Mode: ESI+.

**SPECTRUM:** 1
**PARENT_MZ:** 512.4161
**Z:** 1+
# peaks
{87.044, 3}
{89.060, 100} "C4H9O2+"
{133.086, 67} "C6H13O3+"
{177.112, 12} "C8H17O4+"
{221.138, 3}
{239.149, 5} "C10H23O6+"
{283.176, 5} "C12H27O7+"
{327.202, 48} "C14H31O8+ loss of C12H27N"
Annotation: Likely formula C26H54O8 ([M+NH4]+, ion C26H58NO8+). Likely class: Organooxygen compounds. Elutes at 11.4 min.
Ranked candidates for C26H54O8 [M+NH4]+: Dodecylheptaglycol, CCCCCCCCCCCCOCCOCCOCCOCCOCCOCCOCCO, p=0.30; CCCCCCCCCCC(C)OCCOCCOCCOCCOCCOCCOCCO (in silico), p=0.05; other, p=0.65

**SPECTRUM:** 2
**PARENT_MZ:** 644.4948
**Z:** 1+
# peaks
{87.044, 8} "C4H7O2+"
{89.060, 100} "C4H9O2+"
{131.070, 2} "C6H11O3+"
{133.086, 63} "C6H13O3+"
{177.112, 13} "C8H17O4+"
{221.138, 4} "C10H21O5+"
{371.227, 3} "C16H35O9+"
{415.254, 2} "C18H39O10+"
{459.279, 27} "C20H43O11+ loss of C12H27N"
{644.494, 2} "C32H70NO11+ (precursor)"
Annotation: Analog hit: Polidocanol | CCCCCCCCCCCCOCCOCCOCCOCCOCCOCCOCCOCCOCCO | [M+NH4]+ | delta +44.0262 | +C2H4O. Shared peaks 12, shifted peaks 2. Likely C32H66O11, observed as [M+NH4]+. The formula is firmer than the structure. Elutes at 11.5 min.

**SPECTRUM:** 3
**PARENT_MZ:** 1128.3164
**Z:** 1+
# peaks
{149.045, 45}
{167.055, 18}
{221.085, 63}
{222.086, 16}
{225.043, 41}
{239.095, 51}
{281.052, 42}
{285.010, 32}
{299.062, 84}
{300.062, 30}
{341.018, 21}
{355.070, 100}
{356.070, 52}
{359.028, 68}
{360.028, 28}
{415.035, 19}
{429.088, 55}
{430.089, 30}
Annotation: Not annotated. Elutes at 11.5 min.

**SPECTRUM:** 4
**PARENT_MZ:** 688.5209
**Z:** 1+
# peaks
{87.044, 10} "C4H7O2+"
{89.060, 100} "C4H9O2+"
{131.070, 3} "C6H11O3+"
{133.086, 58} "C6H13O3+"
{177.112, 14} "C8H17O4+"
{221.139, 4} "C10H21O5+"
{283.176, 2} "C12H27O7+"
{459.279, 3}
{503.306, 22} "C22H47O12+ loss of C12H27N"
{688.529, 4}
Annotation: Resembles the [M+NH4]+ spectrum of Polidocanol (CCCCCCCCCCCCOCCOCCOCCOCCOCCOCCOCCOCCOCCO, m/z 600.4681); the precursor differs by +C4H8O2. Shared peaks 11, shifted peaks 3. So [M+NH4]+ of C34H70O12. Treat the relationship as a lead only. Elutes at 11.6 min.

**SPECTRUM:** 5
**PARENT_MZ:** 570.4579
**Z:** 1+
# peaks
{87.044, 4} "C4H7O2+"
{89.060, 100} "C4H9O2+"
{133.086, 64} "C6H13O3+"
{177.112, 14} "C8H17O4+"
{221.138, 3}
{239.149, 2}
{283.175, 4} "C12H27O7+"
{327.201, 4}
{371.227, 43} "C16H35O9+ loss of C13H29N"
Annotation: Likely formula C29H60O9 ([M+NH4]+, ion C29H64NO9+). Elutes at 11.6 min.
Ranked candidates for C29H60O9 [M+NH4]+: CCCCCCCCCCCC(C)OCCOCCOCCOCCOCCOCCOCCOCCO, p=0.26; CCCCCCCCCCCCCOCCOCCOCCOCCOCCOCCOCCOCCO, p=0.14; CCCCCCCCCCC(CC)OCCOCCOCCOCCOCCOCCOCCOCCO (in silico), p=0.04; CCCCCCC(CCCCCC)OCCOCCOCCOCCOCCOCCOCCOCCO (in silico), p=0.03; other, p=0.53

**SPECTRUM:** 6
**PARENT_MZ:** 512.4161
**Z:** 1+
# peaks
{87.044, 3}
{89.059, 100} "C4H9O2+"
{133.086, 61} "C6H13O3+"
{177.112, 11} "C8H17O4+"
{221.138, 3}
{239.148, 4} "C10H23O6+"
{283.176, 6} "C12H27O7+"
{327.202, 44} "C14H31O8+ loss of C12H27N"
Annotation: Likely formula C26H54O8 ([M+NH4]+, ion C26H58NO8+). Likely class: Organooxygen compounds. Elutes at 11.6 min.
Ranked candidates for C26H54O8 [M+NH4]+: Dodecylheptaglycol, CCCCCCCCCCCCOCCOCCOCCOCCOCCOCCOCCO, p=0.30; CCCCCCCCCCC(C)OCCOCCOCCOCCOCCOCCOCCO (in silico), p=0.05; other, p=0.65

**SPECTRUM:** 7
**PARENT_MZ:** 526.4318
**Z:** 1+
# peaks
{87.044, 3}
{89.060, 100}
{133.086, 68}
{177.112, 12}
{221.138, 2}
{239.149, 4} "C10H23O6+"
{283.175, 6} "C12H27O7+"
{327.201, 51} "C14H31O8+ loss of C13H29N"
Annotation: Likely formula C27H56O8 ([M+NH4]+, ion C27H60NO8+). Elutes at 11.6 min.
Ranked candidates for C27H56O8 [M+NH4]+: CCCCCCCCCCCCCOCCOCCOCCOCCOCCOCCOCCO, p=0.19; CCCCCCCCCCCC(C)OCCOCCOCCOCCOCCOCCOCCO (in silico), p=0.10; other, p=0.71

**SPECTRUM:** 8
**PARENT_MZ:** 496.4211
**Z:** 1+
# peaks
{87.044, 2}
{89.060, 100}
{133.086, 56}
{177.112, 13}
{195.123, 5} "C8H19O5+"
{239.149, 5} "C10H23O6+"
{283.176, 64} "C12H27O7+"
Annotation: Likely formula C26H54O7 ([M+NH4]+, ion C26H58NO7+). Likely class: Organooxygen compounds. Elutes at 11.6 min.
Ranked candidates for C26H54O7 [M+NH4]+: 3,6,9,12,15,18-Hexaoxadotriacontan-1-ol, CCCCCCCCCCCCCCOCCOCCOCCOCCOCCOCCO, p=0.30; CCCCCCCCCCCCC(C)OCCOCCOCCOCCOCCOCCO (in silico), p=0.07; other, p=0.63

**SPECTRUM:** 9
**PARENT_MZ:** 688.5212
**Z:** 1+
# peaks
{87.044, 11} "C4H7O2+"
{89.059, 100} "C4H9O2+"
{131.070, 3} "C6H11O3+"
{133.086, 63} "C6H13O3+"
{177.112, 13} "C8H17O4+"
{221.139, 4} "C10H21O5+"
{283.175, 2} "C12H27O7+"
{459.280, 2} "C20H43O11+"
{503.306, 22} "C22H47O12+ loss of C12H27N"
{688.523, 3} "C34H74NO12+ (precursor)"
Annotation: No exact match. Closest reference: Polidocanol, CCCCCCCCCCCCOCCOCCOCCOCCOCCOCCOCCOCCOCCO ([M+NH4]+ 600.4681), shifted by +88.0524 (+C4H8O2). 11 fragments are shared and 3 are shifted. Ion C34H74NO12+, neutral C34H70O12. Treat the relationship as a lead only. Elutes at 11.7 min.

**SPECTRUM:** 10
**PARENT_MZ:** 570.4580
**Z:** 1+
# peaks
{87.044, 6} "C4H7O2+"
{89.060, 100} "C4H9O2+"
{90.063, 18}
{91.064, 6}
{133.086, 50} "C6H13O3+"
{134.089, 16}
{135.091, 7}
{177.112, 9} "C8H17O4+"
{178.115, 4}
{239.149, 2}
{264.269, 5} "C18H34N+"
{282.280, 11} "C18H36NO+"
{283.176, 3}
{300.290, 3}
{371.228, 9} "C16H35O9+ loss of C13H29N"
{372.232, 17}
{373.234, 18}
{554.516, 4}
Annotation: Likely formula C29H60O9 ([M+NH4]+, ion C29H64NO9+). Elutes at 11.7 min.
Ranked candidates for C29H60O9 [M+NH4]+: CCCCCCCCCCCC(C)OCCOCCOCCOCCOCCOCCOCCOCCO, p=0.26; CCCCCCCCCCCCCOCCOCCOCCOCCOCCOCCOCCOCCO, p=0.14; CCCCCCCCCCC(CC)OCCOCCOCCOCCOCCOCCOCCOCCO (in silico), p=0.04; CCCCCCC(CCCCCC)OCCOCCOCCOCCOCCOCCOCCOCCO (in silico), p=0.03; other, p=0.53

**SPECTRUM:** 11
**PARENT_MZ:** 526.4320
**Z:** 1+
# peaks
{87.044, 3}
{89.060, 100}
{133.086, 68}
{177.112, 12}
{221.139, 3}
{239.149, 5} "C10H23O6+"
{283.176, 5} "C12H27O7+"
{327.202, 55} "C14H31O8+ loss of C13H29N"
Annotation: Likely formula C27H56O8 ([M+NH4]+, ion C27H60NO8+). Likely class: Organooxygen compounds. Elutes at 11.7 min.
Ranked candidates for C27H56O8 [M+NH4]+: CCCCCCCCCCCCCOCCOCCOCCOCCOCCOCCOCCO, p=0.19; CCCCCCCCCCCC(C)OCCOCCOCCOCCOCCOCCOCCO (in silico), p=0.10; other, p=0.71

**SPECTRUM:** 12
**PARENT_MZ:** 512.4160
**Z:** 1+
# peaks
{87.044, 3}
{89.060, 100} "C4H9O2+"
{133.086, 65} "C6H13O3+"
{177.112, 11} "C8H17O4+"
{221.139, 2}
{239.149, 4} "C10H23O6+"
{283.176, 5} "C12H27O7+"
{327.202, 48} "C14H31O8+ loss of C12H27N"
Annotation: Likely formula C26H54O8 ([M+NH4]+, ion C26H58NO8+). Likely class: Organooxygen compounds. Elutes at 11.7 min.
Ranked candidates for C26H54O8 [M+NH4]+: Dodecylheptaglycol, CCCCCCCCCCCCOCCOCCOCCOCCOCCOCCOCCO, p=0.30; CCCCCCCCCCC(C)OCCOCCOCCOCCOCCOCCOCCO (in silico), p=0.05; other, p=0.65

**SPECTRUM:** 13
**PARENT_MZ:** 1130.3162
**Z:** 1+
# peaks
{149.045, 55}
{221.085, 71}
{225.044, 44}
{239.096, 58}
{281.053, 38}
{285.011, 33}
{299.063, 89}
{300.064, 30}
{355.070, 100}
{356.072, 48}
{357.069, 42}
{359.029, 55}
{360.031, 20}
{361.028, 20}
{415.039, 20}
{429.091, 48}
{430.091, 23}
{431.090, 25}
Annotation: Unknown. Elutes at 11.7 min.

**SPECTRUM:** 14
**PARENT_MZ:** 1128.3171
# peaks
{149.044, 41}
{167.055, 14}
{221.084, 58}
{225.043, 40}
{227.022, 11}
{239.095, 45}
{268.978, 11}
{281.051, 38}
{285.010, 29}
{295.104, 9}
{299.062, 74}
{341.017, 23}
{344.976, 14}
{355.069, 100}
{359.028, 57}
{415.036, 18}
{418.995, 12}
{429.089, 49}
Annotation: No annotation. Elutes at 11.7 min.

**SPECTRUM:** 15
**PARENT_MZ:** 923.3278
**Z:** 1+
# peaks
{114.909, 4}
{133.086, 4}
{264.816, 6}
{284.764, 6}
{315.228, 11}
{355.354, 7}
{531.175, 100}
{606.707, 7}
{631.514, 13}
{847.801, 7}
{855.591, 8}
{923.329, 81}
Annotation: No confident match or formula. Elutes at 11.8 min.

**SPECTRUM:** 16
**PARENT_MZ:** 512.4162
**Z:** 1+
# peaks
{87.044, 3}
{89.060, 100} "C4H9O2+"
{133.086, 67} "C6H13O3+"
{177.112, 12} "C8H17O4+"
{221.138, 3}
{239.149, 4} "C10H23O6+"
{283.175, 5} "C12H27O7+"
{327.201, 50} "C14H31O8+ loss of C12H27N"
Annotation: Likely formula C26H54O8 ([M+NH4]+, ion C26H58NO8+). Likely class: Organooxygen compounds. Elutes at 11.9 min.
Ranked candidates for C26H54O8 [M+NH4]+: Dodecylheptaglycol, CCCCCCCCCCCCOCCOCCOCCOCCOCCOCCOCCO, p=0.30; CCCCCCCCCCC(C)OCCOCCOCCOCCOCCOCCOCCO (in silico), p=0.05; other, p=0.65

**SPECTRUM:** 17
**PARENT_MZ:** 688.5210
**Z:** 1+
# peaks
{87.044, 10} "C4H7O2+"
{89.060, 100} "C4H9O2+"
{131.070, 3} "C6H11O3+"
{133.086, 62} "C6H13O3+"
{175.097, 2} "C8H15O4+"
{177.112, 14} "C8H17O4+"
{221.139, 3} "C10H21O5+"
{283.176, 2} "C12H27O7+"
{415.252, 2}
{503.307, 23} "C22H47O12+ loss of C12H27N"
{688.523, 3} "C34H74NO12+ (precursor)"
Annotation: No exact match. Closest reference: Polidocanol, CCCCCCCCCCCCOCCOCCOCCOCCOCCOCCOCCOCCOCCO ([M+NH4]+ 600.4681), shifted by +88.0524 (+C4H8O2). (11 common, 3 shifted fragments) So [M+NH4]+ of C34H70O12. The scaffold is a hypothesis. Elutes at 11.9 min.

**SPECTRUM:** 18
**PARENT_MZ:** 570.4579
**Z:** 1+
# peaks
{87.044, 4} "C4H7O2+"
{89.060, 100} "C4H9O2+"
{133.086, 63} "C6H13O3+"
{177.112, 14} "C8H17O4+"
{221.138, 3}
{283.175, 4} "C12H27O7+"
{327.201, 4} "C14H31O8+"
{371.227, 41} "C16H35O9+ loss of C13H29N"
Annotation: Likely formula C29H60O9 ([M+NH4]+, ion C29H64NO9+). Elutes at 11.9 min.
Ranked candidates for C29H60O9 [M+NH4]+: CCCCCCCCCCCC(C)OCCOCCOCCOCCOCCOCCOCCOCCO, p=0.26; CCCCCCCCCCCCCOCCOCCOCCOCCOCCOCCOCCOCCO, p=0.14; CCCCCCCCCCC(CC)OCCOCCOCCOCCOCCOCCOCCOCCO (in silico), p=0.04; CCCCCCC(CCCCCC)OCCOCCOCCOCCOCCOCCOCCOCCO (in silico), p=0.03; other, p=0.53

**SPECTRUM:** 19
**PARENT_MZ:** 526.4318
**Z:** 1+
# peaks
{87.044, 3}
{89.060, 100}
{133.086, 67}
{177.112, 12}
{221.139, 3}
{239.149, 5} "C10H23O6+"
{283.176, 5} "C12H27O7+"
{327.202, 54} "C14H31O8+ loss of C13H29N"
Annotation: Likely formula C27H56O8 ([M+NH4]+, ion C27H60NO8+). Likely class: Organooxygen compounds. Elutes at 11.9 min.
Ranked candidates for C27H56O8 [M+NH4]+: CCCCCCCCCCCCCOCCOCCOCCOCCOCCOCCOCCO, p=0.19; CCCCCCCCCCCC(C)OCCOCCOCCOCCOCCOCCOCCO (in silico), p=0.10; other, p=0.71

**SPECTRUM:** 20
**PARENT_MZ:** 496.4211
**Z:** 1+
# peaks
{89.060, 100}
{133.086, 59}
{177.112, 13}
{195.123, 5} "C8H19O5+"
{239.149, 5} "C10H23O6+"
{283.176, 65} "C12H27O7+"
Annotation: Likely formula C26H54O7 ([M+NH4]+, ion C26H58NO7+). Likely class: Organooxygen compounds. Elutes at 11.9 min.
Ranked candidates for C26H54O7 [M+NH4]+: 3,6,9,12,15,18-Hexaoxadotriacontan-1-ol, CCCCCCCCCCCCCCOCCOCCOCCOCCOCCOCCO, p=0.30; CCCCCCCCCCCCC(C)OCCOCCOCCOCCOCCOCCO (in silico), p=0.07; other, p=0.63

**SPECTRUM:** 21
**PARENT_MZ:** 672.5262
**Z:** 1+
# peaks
{87.044, 8} "C4H7O2+"
{89.060, 100} "C4H9O2+"
{131.070, 3}
{133.086, 67} "C6H13O3+"
{177.112, 14} "C8H17O4+"
{221.139, 4}
{283.176, 2}
{371.227, 2}
{415.254, 3}
{459.280, 28} "C20H43O11+"
{672.527, 4} "C34H74NO11+ (precursor)"
Annotation: Likely formula C34H70O11 ([M+NH4]+, ion C34H74NO11+). Likely class: Organooxygen compounds. Elutes at 11.9 min.
Ranked candidates for C34H70O11 [M+NH4]+: CCCCCCCCCCCCCCOCCOCCOCCOCCOCCOCCOCCOCCOCCOCCO, p=0.28; CCCCCCCCCCCCC(C)OCCOCCOCCOCCOCCOCCOCCOCCOCCOCCO (in silico), p=0.05; other, p=0.67

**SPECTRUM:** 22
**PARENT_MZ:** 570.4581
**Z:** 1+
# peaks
{87.044, 5} "C4H7O2+"
{89.060, 100} "C4H9O2+"
{133.086, 63} "C6H13O3+"
{177.112, 13} "C8H17O4+"
{221.139, 3}
{283.176, 4} "C12H27O7+"
{327.202, 4} "C14H31O8+"
{371.228, 39} "C16H35O9+ loss of C13H29N"
Annotation: Likely formula C29H60O9 ([M+NH4]+, ion C29H64NO9+). Likely class: Organooxygen compounds. Elutes at 12.0 min.
Ranked candidates for C29H60O9 [M+NH4]+: CCCCCCCCCCCC(C)OCCOCCOCCOCCOCCOCCOCCOCCO, p=0.26; CCCCCCCCCCCCCOCCOCCOCCOCCOCCOCCOCCOCCO, p=0.14; CCCCCCCCCCC(CC)OCCOCCOCCOCCOCCOCCOCCOCCO (in silico), p=0.04; CCCCCCC(CCCCCC)OCCOCCOCCOCCOCCOCCOCCOCCO (in silico), p=0.03; other, p=0.53

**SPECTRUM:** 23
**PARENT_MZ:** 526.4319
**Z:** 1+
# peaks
{87.044, 3}
{89.060, 100}
{133.086, 65}
{177.112, 12}
{221.139, 3}
{239.149, 5} "C10H23O6+"
{270.243, 5} "C16H32NO2+"
{283.175, 5} "C12H27O7+"
{327.201, 54} "C14H31O8+ loss of C13H29N"
Annotation: Likely formula C27H56O8 ([M+NH4]+, ion C27H60NO8+). Likely class: Organooxygen compounds. Elutes at 12.0 min.
Ranked candidates for C27H56O8 [M+NH4]+: CCCCCCCCCCCCCOCCOCCOCCOCCOCCOCCOCCO, p=0.19; CCCCCCCCCCCC(C)OCCOCCOCCOCCOCCOCCOCCO (in silico), p=0.10; other, p=0.71

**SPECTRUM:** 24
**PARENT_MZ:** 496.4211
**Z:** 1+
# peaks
{87.044, 3}
{89.060, 100}
{133.086, 56}
{177.112, 13}
{195.123, 6} "C8H19O5+"
{239.149, 5} "C10H23O6+"
{283.175, 61} "C12H27O7+"
Annotation: Likely formula C26H54O7 ([M+NH4]+, ion C26H58NO7+). Likely class: Organooxygen compounds. Elutes at 12.0 min.
Ranked candidates for C26H54O7 [M+NH4]+: 3,6,9,12,15,18-Hexaoxadotriacontan-1-ol, CCCCCCCCCCCCCCOCCOCCOCCOCCOCCOCCO, p=0.30; CCCCCCCCCCCCC(C)OCCOCCOCCOCCOCCOCCO (in silico), p=0.07; other, p=0.63

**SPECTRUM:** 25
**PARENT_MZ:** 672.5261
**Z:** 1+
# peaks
{87.044, 8} "C4H7O2+"
{89.060, 100} "C4H9O2+"
{131.070, 3}
{133.086, 63} "C6H13O3+"
{177.112, 14} "C8H17O4+"
{221.139, 4}
{283.176, 2}
{371.227, 2}
{415.254, 3}
{459.280, 28} "C20H43O11+"
{672.525, 3} "C34H74NO11+ (precursor)"
Annotation: Likely formula C34H70O11 ([M+NH4]+, ion C34H74NO11+). Likely class: Organooxygen compounds. Elutes at 12.0 min.
Ranked candidates for C34H70O11 [M+NH4]+: CCCCCCCCCCCCCCOCCOCCOCCOCCOCCOCCOCCOCCOCCOCCO, p=0.28; CCCCCCCCCCCCC(C)OCCOCCOCCOCCOCCOCCOCCOCCOCCOCCO (in silico), p=0.05; other, p=0.67

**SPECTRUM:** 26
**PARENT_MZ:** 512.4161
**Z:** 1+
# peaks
{87.044, 3}
{89.060, 100} "C4H9O2+"
{133.086, 64} "C6H13O3+"
{177.112, 11} "C8H17O4+"
{221.138, 2}
{239.149, 4} "C10H23O6+"
{283.175, 4} "C12H27O7+"
{327.201, 46} "C14H31O8+ loss of C12H27N"
Annotation: Likely formula C26H54O8 ([M+NH4]+, ion C26H58NO8+). Elutes at 12.0 min.
Ranked candidates for C26H54O8 [M+NH4]+: Dodecylheptaglycol, CCCCCCCCCCCCOCCOCCOCCOCCOCCOCCOCCO, p=0.30; CCCCCCCCCCC(C)OCCOCCOCCOCCOCCOCCOCCO (in silico), p=0.05; other, p=0.65

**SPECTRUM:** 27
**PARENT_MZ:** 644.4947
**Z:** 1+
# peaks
{87.044, 8} "C4H7O2+"
{89.059, 100} "C4H9O2+"
{131.070, 3} "C6H11O3+"
{133.086, 62} "C6H13O3+"
{177.112, 14} "C8H17O4+"
{221.138, 3} "C10H21O5+"
{283.175, 3} "C12H27O7+"
{371.227, 2} "C16H35O9+"
{415.253, 3} "C18H39O10+"
{459.279, 28} "C20H43O11+ loss of C12H27N"
{644.494, 2} "C32H70NO11+ (precursor)"
Annotation: Level 3: related to the [M+NH4]+ ion of Polidocanol, CCCCCCCCCCCCOCCOCCOCCOCCOCCOCCOCCOCCOCCO, with +C2H4O (+44.0262 Da). (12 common, 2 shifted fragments) That gives C32H66O11 ([M+NH4]+). The scaffold is a hypothesis. Elutes at 12.0 min.

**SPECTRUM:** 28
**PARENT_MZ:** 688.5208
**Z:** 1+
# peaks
{87.044, 10} "C4H7O2+"
{89.059, 100} "C4H9O2+"
{131.070, 3} "C6H11O3+"
{133.086, 64} "C6H13O3+"
{177.112, 13} "C8H17O4+"
{221.139, 4} "C10H21O5+"
{283.176, 2} "C12H27O7+"
{503.306, 23} "C22H47O12+ loss of C12H27N"
{688.521, 3} "C34H74NO12+ (precursor)"
Annotation: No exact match. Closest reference: Polidocanol, CCCCCCCCCCCCOCCOCCOCCOCCOCCOCCOCCOCCOCCO ([M+NH4]+ 600.4681), shifted by +88.0524 (+C4H8O2). 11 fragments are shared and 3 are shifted. Formula C34H70O12, [M+NH4]+. The link is tentative. Elutes at 12.0 min.

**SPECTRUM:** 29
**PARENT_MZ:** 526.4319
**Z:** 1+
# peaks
{87.044, 3}
{89.060, 100}
{133.086, 67}
{177.113, 12}
{221.139, 3}
{239.149, 5} "C10H23O6+"
{270.243, 9} "C16H32NO2+"
{283.176, 5} "C12H27O7+"
{327.202, 54} "C14H31O8+ loss of C13H29N"
Annotation: Likely formula C27H56O8 ([M+NH4]+, ion C27H60NO8+). Likely class: Organooxygen compounds. Elutes at 12.0 min.
Ranked candidates for C27H56O8 [M+NH4]+: CCCCCCCCCCCCCOCCOCCOCCOCCOCCOCCOCCO, p=0.19; CCCCCCCCCCCC(C)OCCOCCOCCOCCOCCOCCOCCO (in silico), p=0.10; other, p=0.71

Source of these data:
Sample origin: Amycolatopsis japonicum
MS platform: Orbitrap ID-X
Preparation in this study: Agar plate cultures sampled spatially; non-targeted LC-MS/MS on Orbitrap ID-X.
Run details: setting: agar plate
Title: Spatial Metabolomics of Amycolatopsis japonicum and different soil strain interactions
